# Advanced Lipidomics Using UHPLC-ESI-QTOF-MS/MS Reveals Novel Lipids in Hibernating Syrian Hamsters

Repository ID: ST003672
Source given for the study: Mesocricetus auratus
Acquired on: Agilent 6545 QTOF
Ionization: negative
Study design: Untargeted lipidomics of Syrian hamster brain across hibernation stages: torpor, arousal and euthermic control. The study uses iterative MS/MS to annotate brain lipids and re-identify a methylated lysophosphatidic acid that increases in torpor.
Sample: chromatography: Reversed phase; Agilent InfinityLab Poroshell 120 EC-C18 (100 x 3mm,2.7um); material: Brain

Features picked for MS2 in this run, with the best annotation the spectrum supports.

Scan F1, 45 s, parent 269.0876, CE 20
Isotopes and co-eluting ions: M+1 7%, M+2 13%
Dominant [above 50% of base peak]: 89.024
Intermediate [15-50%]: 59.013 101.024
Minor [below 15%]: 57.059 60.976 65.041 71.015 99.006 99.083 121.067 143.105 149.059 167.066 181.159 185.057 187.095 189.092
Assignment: The ion is C9H17O9-. Estimated probability 0.99.
Peaks: 59.013: C2H3O2- | 71.015: C3H3O2- | 89.024: C3H5O3- | 101.024: C4H5O3- | 121.067: C8H9O-

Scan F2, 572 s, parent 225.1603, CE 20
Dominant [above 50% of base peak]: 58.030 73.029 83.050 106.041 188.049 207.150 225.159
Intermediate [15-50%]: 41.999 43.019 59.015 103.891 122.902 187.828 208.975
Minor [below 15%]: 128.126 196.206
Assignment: Precursor ion composition C12H21N2O2-; no structure assigned.
Peaks: 41.999: CNO- | 43.019: C2H3O- | 58.030: C2H4NO- | 59.015: C2H3O2- | 73.029: C3H5O2- | 83.050: C5H7O- | 207.150: C12H19N2O- | 225.159: C12H21N2O2- (precursor)

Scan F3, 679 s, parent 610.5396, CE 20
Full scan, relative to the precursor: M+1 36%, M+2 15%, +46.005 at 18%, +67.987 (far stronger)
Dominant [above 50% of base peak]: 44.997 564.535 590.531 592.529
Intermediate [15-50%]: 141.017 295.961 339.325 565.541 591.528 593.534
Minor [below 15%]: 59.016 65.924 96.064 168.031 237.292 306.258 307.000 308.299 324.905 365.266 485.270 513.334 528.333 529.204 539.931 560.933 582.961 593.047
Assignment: Tentative composition C37H72NO5-. Estimated probability 0.57.
Peaks: 44.997: CHO2- | 141.017: C6H5O4- | 308.299: C20H38NO- | 339.325: C22H43O2- | 564.535: C36H70NO3- | 592.529: C37H70NO4-

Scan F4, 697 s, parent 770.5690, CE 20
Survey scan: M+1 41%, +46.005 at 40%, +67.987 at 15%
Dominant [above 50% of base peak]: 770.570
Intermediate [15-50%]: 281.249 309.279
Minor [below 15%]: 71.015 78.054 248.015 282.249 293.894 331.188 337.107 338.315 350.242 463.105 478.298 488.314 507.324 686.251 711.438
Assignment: Ion C43H81NO8P-, likely [M-H]- of C43H82NO8P; structure open. Likely class: Glycerophospholipids. Estimated probability 0.95.
Peaks: 71.015: C3H3O2- | 78.054: C2H8NO2- | 281.249: C18H33O2- | 309.279: C20H37O2- | 478.298: C23H45NO7P- | 770.570: C43H81NO8P- (precursor)

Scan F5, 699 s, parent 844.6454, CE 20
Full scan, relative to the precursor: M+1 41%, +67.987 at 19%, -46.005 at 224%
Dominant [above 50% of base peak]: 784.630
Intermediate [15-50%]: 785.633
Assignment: Level 3: C45H87NO9 | [M+CH3COO]- | HexCer 39:1;O3 or isomer. (hexosylceramide).
Peaks: 784.630: C45H86NO9-
